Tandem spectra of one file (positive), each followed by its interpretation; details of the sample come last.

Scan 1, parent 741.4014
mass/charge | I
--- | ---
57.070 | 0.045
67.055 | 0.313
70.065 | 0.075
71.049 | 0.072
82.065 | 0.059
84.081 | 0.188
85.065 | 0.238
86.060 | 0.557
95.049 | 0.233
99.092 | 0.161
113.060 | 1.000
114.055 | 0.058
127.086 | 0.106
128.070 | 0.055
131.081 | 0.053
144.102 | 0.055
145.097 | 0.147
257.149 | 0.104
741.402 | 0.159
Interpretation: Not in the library, but it fragments like desferricoprogen B (CC(=CC(=O)N(O)CCCC(N)C(=O)OCCC(C)=CC(=O)N(O)CCCC1NC(=O)C(CCCN(O)C(=O)C=C(C)CCO)NC1=O)CCO) offset by +14.0157 = +CH2. (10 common, 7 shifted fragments) That gives C34H56N6O12 ([M+H]+). Suggests one more CH2 (methylated form or homolog). Elutes at 2.6 min.
Fragment ions: 741.402 C34H57N6O12+ (precursor); 257.149 C12H21N2O4+; 145.097 C6H13N2O2+; 131.081 C5H11N2O2+; 128.070 C6H10NO2+; 114.055 C5H8NO2+; 113.060 C6H9O2+; 99.092 C5H11N2+; 95.049 C6H7O+; 86.060 C4H8NO+; 85.065 C5H9O+; 84.081 C5H10N+; 82.065 C5H8N+; 71.049 C4H7O+; 70.065 C4H8N+; 67.055 C5H7+; 57.070 C4H9+

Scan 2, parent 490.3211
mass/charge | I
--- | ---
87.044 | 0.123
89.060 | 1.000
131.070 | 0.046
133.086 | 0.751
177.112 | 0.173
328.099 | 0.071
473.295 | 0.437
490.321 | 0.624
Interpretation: Ion C21H48NO11+, likely [M+NH4]+ of C21H44O11; structure open. Class: Organooxygen compounds. Confidence 0.96. Elutes at 3.3 min.
Structure candidates for C21H44O11 [M+NH4]+, most likely first: COCCOCCOCCOCCOCCOCCOCCOCCOCCOCCO 30%; OCCOCCOCCOCCOCCCOCCOCCOCCOCCOCCO (in silico) 3%; CC(O)COCCOCCOCCOCCOCCOCCOCCOCCOCCO 3%; not listed 64%
Fragment ions: 490.321 C21H48NO11+ (precursor); 473.295 C21H45O11+ loss of NH3; 177.112 C8H17O4+; 133.086 C6H13O3+; 131.070 C6H11O3+; 89.060 C4H9O2+; 87.044 C4H7O2+

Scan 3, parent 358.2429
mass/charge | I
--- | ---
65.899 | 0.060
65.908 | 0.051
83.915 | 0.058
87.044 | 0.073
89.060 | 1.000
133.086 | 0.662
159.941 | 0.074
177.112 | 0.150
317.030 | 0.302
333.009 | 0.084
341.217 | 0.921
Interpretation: Ion C15H36NO8+, likely [M+NH4]+ of C15H32O8; structure open. Class: Organooxygen compounds. Confidence 0.95. Elutes at 2.6 min.
Structure candidates for C15H32O8 [M+NH4]+, most likely first: COCCOCCOCCOCCOCCOCCOCCO 30%; OCCCOCCOCCOCCOCCOCCOCCO 19%; CC(O)COCCOCCOCCOCCOCCOCCO 17%; CC(CO)OCCOCCOCCOCCOCCOCCO (in silico) 3%; not listed 31%
Fragment ions: 341.217 C15H33O8+ loss of NH3; 177.112 C8H17O4+; 133.086 C6H13O3+; 89.060 C4H9O2+; 87.044 C4H7O2+

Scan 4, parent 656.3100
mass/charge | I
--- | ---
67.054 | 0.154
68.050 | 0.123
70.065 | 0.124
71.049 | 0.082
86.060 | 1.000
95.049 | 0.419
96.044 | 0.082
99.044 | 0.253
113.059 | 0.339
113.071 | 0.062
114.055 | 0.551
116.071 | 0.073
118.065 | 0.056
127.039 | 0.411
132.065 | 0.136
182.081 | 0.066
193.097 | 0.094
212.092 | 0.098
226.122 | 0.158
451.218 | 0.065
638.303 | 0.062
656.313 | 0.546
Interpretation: C28H50NO16+ fits the precursor and fragments; [M+H]+ of C28H49NO16. Structure not assigned. Elutes at 2.7 min.
Fragment ions: 656.313 C28H50NO16+ (precursor); 638.303 C28H48NO15+ loss of H2O; 451.218 C20H35O11+; 226.122 C15H16NO+; 212.092 C10H14NO4+; 182.081 C9H12NO3+; 132.065 C5H10NO3+; 127.039 C6H7O3+; 118.065 C8H8N+; 116.071 C5H10NO2+; 114.055 C5H8NO2+; 113.059 C6H9O2+; 99.044 C5H7O2+; 96.044 C5H6NO+; 95.049 C6H7O+; 86.060 C4H8NO+; 71.049 C4H7O+; 70.065 C4H8N+; 68.050 C4H6N+; 67.054 C5H7+

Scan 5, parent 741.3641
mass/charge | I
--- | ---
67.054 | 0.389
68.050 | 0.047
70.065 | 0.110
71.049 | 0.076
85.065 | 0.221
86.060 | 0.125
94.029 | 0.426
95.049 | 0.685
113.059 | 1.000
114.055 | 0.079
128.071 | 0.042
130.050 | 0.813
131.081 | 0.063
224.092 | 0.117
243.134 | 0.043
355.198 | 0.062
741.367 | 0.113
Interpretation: Composition C33H53N6O13+; not identified further. Class: Carboxylic acids and derivatives. Confidence 0.99. Elutes at 3.5 min.
Fragment ions: 741.367 C33H53N6O13+ (precursor); 131.081 C5H11N2O2+; 130.050 C5H8NO3+; 128.071 C6H10NO2+; 114.055 C5H8NO2+; 113.059 C6H9O2+; 95.049 C6H7O+; 94.029 C5H4NO+; 86.060 C4H8NO+; 85.065 C5H9O+; 71.049 C4H7O+; 70.065 C4H8N+; 68.050 C4H6N+; 67.054 C5H7+

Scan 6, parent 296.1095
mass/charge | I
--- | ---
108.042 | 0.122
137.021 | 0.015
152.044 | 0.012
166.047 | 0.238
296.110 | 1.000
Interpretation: Composition C12H19NNaO6+; not identified further. Another ion of the same compound would help confirm this. Confidence 0.95. Elutes at 2.5 min.
Fragment ions: 296.110 C12H19NNaO6+ (precursor); 166.047 C6H9NNaO3+; 137.021 C5H6NaO3+; 108.042 C4H7NNaO+

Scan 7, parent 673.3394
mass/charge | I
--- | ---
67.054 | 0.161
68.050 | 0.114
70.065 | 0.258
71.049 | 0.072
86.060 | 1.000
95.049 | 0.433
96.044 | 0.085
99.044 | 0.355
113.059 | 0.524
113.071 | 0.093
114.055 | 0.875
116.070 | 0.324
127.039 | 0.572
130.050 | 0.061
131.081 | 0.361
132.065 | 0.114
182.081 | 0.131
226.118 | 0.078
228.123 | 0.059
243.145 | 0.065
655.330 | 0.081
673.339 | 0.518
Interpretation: Ion C29H49N6O12+, likely [M+H]+ of C29H48N6O12; structure open. Class: Carboxylic acids and derivatives. Confidence 0.98. Elutes at 3.0 min.
Fragment ions: 673.339 C29H49N6O12+ (precursor); 655.330 C29H47N6O11+ loss of H2O; 243.145 C10H19N4O3+; 226.118 C10H16N3O3+; 182.081 C9H12NO3+; 132.065 C5H10NO3+; 131.081 C5H11N2O2+; 130.050 C5H8NO3+; 127.039 C6H7O3+; 116.070 C5H10NO2+; 114.055 C5H8NO2+; 113.071 C5H9N2O+; 113.059 C6H9O2+; 99.044 C5H7O2+; 96.044 C5H6NO+; 95.049 C6H7O+; 86.060 C4H8NO+; 71.049 C4H7O+; 70.065 C4H8N+; 68.050 C4H6N+; 67.054 C5H7+

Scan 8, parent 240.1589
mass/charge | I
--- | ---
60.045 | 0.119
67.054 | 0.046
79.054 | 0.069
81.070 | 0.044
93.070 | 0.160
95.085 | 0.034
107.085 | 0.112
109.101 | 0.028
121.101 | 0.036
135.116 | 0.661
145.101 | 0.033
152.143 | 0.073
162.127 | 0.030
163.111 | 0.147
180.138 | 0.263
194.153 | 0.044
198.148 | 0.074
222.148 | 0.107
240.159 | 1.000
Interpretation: Ion C13H22NO3+, likely [M+H]+ of C13H21NO3; structure open. Confidence 0.87. Elutes at 3.8 min.
Fragment ions: 240.159 C13H22NO3+ (precursor); 222.148 C13H20NO2+ loss of H2O; 198.148 C11H20NO2+ loss of C2H2O; 194.153 C12H20NO+ loss of CH2O2; 180.138 C11H18NO+ loss of C2H4O2; 163.111 C11H15O+ loss of C2H7NO2; 162.127 C11H16N+ loss of C2H6O3; 152.143 C10H18N+ loss of C3H4O3; 145.101 C11H13+ loss of C2H9NO3; 135.116 C10H15+; 121.101 C9H13+; 109.101 C8H13+; 107.085 C8H11+; 95.085 C7H11+; 93.070 C7H9+; 81.070 C6H9+; 79.054 C6H7+; 67.054 C5H7+; 60.045 C2H6NO+

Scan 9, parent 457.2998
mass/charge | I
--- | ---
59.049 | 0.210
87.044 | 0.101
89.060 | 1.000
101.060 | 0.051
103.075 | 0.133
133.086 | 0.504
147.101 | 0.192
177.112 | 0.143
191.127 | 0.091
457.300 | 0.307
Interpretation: Ion C21H45O10+, likely [M+H]+ of C21H44O10; structure open. Class: Organooxygen compounds. Confidence 0.97. Elutes at 3.8 min.
Fragment ions: 457.300 C21H45O10+ (precursor); 191.127 C9H19O4+; 177.112 C8H17O4+; 147.101 C7H15O3+; 133.086 C6H13O3+; 103.075 C5H11O2+; 101.060 C5H9O2+; 89.060 C4H9O2+; 87.044 C4H7O2+; 59.049 C3H7O+

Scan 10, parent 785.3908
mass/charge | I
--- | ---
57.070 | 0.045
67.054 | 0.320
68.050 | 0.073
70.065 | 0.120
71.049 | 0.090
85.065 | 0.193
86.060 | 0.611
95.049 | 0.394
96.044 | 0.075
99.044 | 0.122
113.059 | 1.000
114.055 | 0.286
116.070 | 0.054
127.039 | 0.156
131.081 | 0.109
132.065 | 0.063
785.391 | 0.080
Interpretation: Composition C35H57N6O14+; not identified further. Class: Carboxylic acids and derivatives. Confidence 0.99. Elutes at 2.9 min.
Fragment ions: 785.391 C35H57N6O14+ (precursor); 132.065 C5H10NO3+; 131.081 C5H11N2O2+; 127.039 C6H7O3+; 116.070 C5H10NO2+; 114.055 C5H8NO2+; 113.059 C6H9O2+; 99.044 C5H7O2+; 96.044 C5H6NO+; 95.049 C6H7O+; 86.060 C4H8NO+; 85.065 C5H9O+; 71.049 C4H7O+; 70.065 C4H8N+; 68.050 C4H6N+; 67.054 C5H7+; 57.070 C4H9+

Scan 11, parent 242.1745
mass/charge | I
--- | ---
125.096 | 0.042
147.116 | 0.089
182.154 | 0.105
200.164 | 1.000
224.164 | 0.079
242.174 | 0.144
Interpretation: Ion C13H24NO3+, likely [M+H]+ of C13H23NO3; structure open. Confidence 0.87. Elutes at 2.5 min.
Fragment ions: 242.174 C13H24NO3+ (precursor); 224.164 C13H22NO2+ loss of H2O; 200.164 C11H22NO2+ loss of C2H2O; 182.154 C11H20NO+ loss of C2H4O2; 147.116 C11H15+ loss of C2H9NO3; 125.096 C8H13O+

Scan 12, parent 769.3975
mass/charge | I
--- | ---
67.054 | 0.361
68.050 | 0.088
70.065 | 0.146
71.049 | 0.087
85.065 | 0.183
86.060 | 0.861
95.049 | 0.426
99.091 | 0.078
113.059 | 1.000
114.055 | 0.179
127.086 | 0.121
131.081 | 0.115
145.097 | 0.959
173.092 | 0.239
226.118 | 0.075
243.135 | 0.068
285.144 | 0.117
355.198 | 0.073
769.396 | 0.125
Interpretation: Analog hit: desferricoprogen B | CC(=CC(=O)N(O)CCCC(N)C(=O)OCCC(C)=CC(=O)N(O)CCCC1NC(=O)C(CCCN(O)C(=O)C=C(C)CCO)NC1=O)CCO | [M+H]+ | delta +42.0106 | +C2H2O. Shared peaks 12, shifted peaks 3. That gives C35H56N6O13 ([M+H]+). Treat the relationship as a lead only. Elutes at 3.4 min.
Fragment ions: 769.396 C35H57N6O13+ (precursor); 355.198 C16H27N4O5+; 285.144 C13H21N2O5+; 226.118 C10H16N3O3+; 173.092 C7H13N2O3+; 131.081 C5H11N2O2+; 127.086 C6H11N2O+; 114.055 C5H8NO2+; 113.059 C6H9O2+; 95.049 C6H7O+; 86.060 C4H8NO+; 85.065 C5H9O+; 71.049 C4H7O+; 70.065 C4H8N+; 68.050 C4H6N+; 67.054 C5H7+

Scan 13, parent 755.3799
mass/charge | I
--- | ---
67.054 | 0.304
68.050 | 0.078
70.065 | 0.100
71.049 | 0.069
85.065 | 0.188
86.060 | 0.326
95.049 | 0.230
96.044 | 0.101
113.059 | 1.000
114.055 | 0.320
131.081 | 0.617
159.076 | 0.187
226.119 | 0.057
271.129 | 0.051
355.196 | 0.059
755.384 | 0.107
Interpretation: Composition C34H55N6O13+; not identified further. Class: Carboxylic acids and derivatives. Confidence 0.98. Elutes at 3.2 min.
Fragment ions: 755.384 C34H55N6O13+ (precursor); 226.119 C10H16N3O3+; 159.076 C6H11N2O3+; 131.081 C5H11N2O2+; 114.055 C5H8NO2+; 113.059 C6H9O2+; 96.044 C5H6NO+; 95.049 C6H7O+; 86.060 C4H8NO+; 85.065 C5H9O+; 71.049 C4H7O+; 70.065 C4H8N+; 68.050 C4H6N+; 67.054 C5H7+

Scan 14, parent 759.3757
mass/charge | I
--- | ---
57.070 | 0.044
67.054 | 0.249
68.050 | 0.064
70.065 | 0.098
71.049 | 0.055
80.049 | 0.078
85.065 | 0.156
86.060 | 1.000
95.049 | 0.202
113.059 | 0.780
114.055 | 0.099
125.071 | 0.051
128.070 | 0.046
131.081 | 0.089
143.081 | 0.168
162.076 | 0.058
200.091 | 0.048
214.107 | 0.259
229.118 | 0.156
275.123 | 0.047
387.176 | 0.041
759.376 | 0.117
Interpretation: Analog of desferricoprogen B (CC(=CC(=O)N(O)CCCC(N)C(=O)OCCC(C)=CC(=O)N(O)CCCC1NC(=O)C(CCCN(O)C(=O)C=C(C)CCO)NC1=O)CCO); mass difference +31.9898, +O2. (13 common, 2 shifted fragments) So [M+H]+ of C33H54N6O14. Reads as two more oxygens. Treat the relationship as a lead only. Elutes at 3.3 min.
Fragment ions: 759.376 C33H55N6O14+ (precursor); 275.123 C11H19N2O6+; 131.081 C5H11N2O2+; 114.055 C5H8NO2+; 113.059 C6H9O2+; 95.049 C6H7O+; 86.060 C4H8NO+; 85.065 C5H9O+; 71.049 C4H7O+; 70.065 C4H8N+; 68.050 C4H6N+; 67.054 C5H7+; 57.070 C4H9+

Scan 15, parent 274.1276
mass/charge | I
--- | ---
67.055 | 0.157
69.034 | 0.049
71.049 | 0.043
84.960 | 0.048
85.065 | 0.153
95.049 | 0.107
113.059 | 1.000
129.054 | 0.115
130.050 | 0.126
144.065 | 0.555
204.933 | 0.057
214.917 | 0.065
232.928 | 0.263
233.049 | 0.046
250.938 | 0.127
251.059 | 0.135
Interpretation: Composition C12H20NO6+; not identified further. Confidence 0.97. Elutes at 2.5 min.
Fragment ions: 144.065 C6H10NO3+; 130.050 C5H8NO3+; 129.054 C6H9O3+; 113.059 C6H9O2+; 95.049 C6H7O+; 85.065 C5H9O+; 71.049 C4H7O+; 69.034 C4H5O+; 67.055 C5H7+

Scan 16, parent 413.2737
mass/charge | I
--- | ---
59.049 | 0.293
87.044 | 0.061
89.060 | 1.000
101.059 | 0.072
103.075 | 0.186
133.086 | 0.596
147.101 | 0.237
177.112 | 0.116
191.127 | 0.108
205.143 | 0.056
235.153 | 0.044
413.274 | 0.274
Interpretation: Ion C19H41O9+, likely [M+H]+ of C19H40O9; structure open. Class: Organooxygen compounds. Confidence 0.91. Elutes at 3.6 min.
Fragment ions: 413.274 C19H41O9+ (precursor); 235.153 C11H23O5+; 205.143 C10H21O4+; 191.127 C9H19O4+; 177.112 C8H17O4+; 147.101 C7H15O3+; 133.086 C6H13O3+; 103.075 C5H11O2+; 101.059 C5H9O2+; 89.060 C4H9O2+; 87.044 C4H7O2+; 59.049 C3H7O+

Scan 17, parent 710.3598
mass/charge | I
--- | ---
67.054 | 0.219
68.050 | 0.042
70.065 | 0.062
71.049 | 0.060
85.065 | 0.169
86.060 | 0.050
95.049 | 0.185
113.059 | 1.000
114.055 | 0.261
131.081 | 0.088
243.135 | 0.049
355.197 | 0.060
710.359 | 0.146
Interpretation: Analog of desferricoprogen B (CC(=CC(=O)N(O)CCCC(N)C(=O)OCCC(C)=CC(=O)N(O)CCCC1NC(=O)C(CCCN(O)C(=O)C=C(C)CCO)NC1=O)CCO); mass difference -17.0265, -H3N. 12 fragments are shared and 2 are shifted. Ion formula C33H52N5O12+. Probably ammonia lost, in the source or from an ammonium adduct; the site is not known. Treat the relationship as a lead only. Elutes at 3.7 min.
Fragment ions: 710.359 C33H52N5O12+ (precursor); 131.081 C5H11N2O2+; 114.055 C5H8NO2+; 113.059 C6H9O2+; 95.049 C6H7O+; 86.060 C4H8NO+; 85.065 C5H9O+; 71.049 C4H7O+; 70.065 C4H8N+; 68.050 C4H6N+; 67.054 C5H7+

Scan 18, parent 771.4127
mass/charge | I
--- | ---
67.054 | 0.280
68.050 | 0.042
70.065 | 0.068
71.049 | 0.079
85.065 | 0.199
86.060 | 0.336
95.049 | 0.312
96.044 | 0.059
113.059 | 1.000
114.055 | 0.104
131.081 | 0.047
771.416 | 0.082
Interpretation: Composition C35H59N6O13+; not identified further. Class: Carboxylic acids and derivatives. Confidence 0.99. Elutes at 2.9 min.
Fragment ions: 771.416 C35H59N6O13+ (precursor); 131.081 C5H11N2O2+; 114.055 C5H8NO2+; 113.059 C6H9O2+; 96.044 C5H6NO+; 95.049 C6H7O+; 86.060 C4H8NO+; 85.065 C5H9O+; 71.049 C4H7O+; 70.065 C4H8N+; 68.050 C4H6N+; 67.054 C5H7+

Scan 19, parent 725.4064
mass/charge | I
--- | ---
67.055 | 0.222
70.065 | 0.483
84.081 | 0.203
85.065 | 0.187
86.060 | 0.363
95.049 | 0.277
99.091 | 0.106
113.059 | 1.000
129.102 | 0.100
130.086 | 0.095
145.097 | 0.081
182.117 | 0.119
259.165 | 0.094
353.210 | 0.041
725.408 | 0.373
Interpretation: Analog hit: desferricoprogen B | CC(=CC(=O)N(O)CCCC(N)C(=O)OCCC(C)=CC(=O)N(O)CCCC1NC(=O)C(CCCN(O)C(=O)C=C(C)CCO)NC1=O)CCO | [M+H]+ | delta -1.9793 | +CH2 -O. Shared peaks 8, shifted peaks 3. Formula C34H56N6O11, [M+H]+. The link is tentative. Elutes at 2.7 min.
Fragment ions: 725.408 C34H57N6O11+ (precursor); 353.210 C23H29O3+; 129.102 C6H13N2O+; 113.059 C6H9O2+; 95.049 C6H7O+; 86.060 C4H8NO+; 85.065 C5H9O+; 84.081 C5H10N+; 70.065 C4H8N+; 67.055 C5H7+

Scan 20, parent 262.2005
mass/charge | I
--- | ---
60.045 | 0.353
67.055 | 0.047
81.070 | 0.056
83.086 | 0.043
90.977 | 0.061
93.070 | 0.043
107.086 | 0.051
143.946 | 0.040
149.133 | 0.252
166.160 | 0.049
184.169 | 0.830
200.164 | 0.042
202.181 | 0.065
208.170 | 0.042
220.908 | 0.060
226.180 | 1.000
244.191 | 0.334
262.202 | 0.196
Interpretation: Ion C13H28NO4+, likely [M+H]+ of C13H27NO4; structure open. Confidence 0.97. Elutes at 2.5 min.
Fragment ions: 262.202 C13H28NO4+ (precursor); 244.191 C13H26NO3+ loss of H2O; 226.180 C13H24NO2+ loss of 2 H2O; 208.170 C13H22NO+ loss of 3 H2O; 200.164 C11H22NO2+ loss of C2H6O2; 184.169 C11H22NO+ loss of C2H6O3; 149.133 C11H17+; 107.086 C8H11+; 93.070 C7H9+; 83.086 C6H11+; 81.070 C6H9+; 67.055 C5H7+; 60.045 C2H6NO+

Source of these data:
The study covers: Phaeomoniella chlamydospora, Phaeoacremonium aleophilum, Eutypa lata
Mass spectrometer: Q Exactive
Run details: material: fungal culture extract
Project: Fungal Siderophores
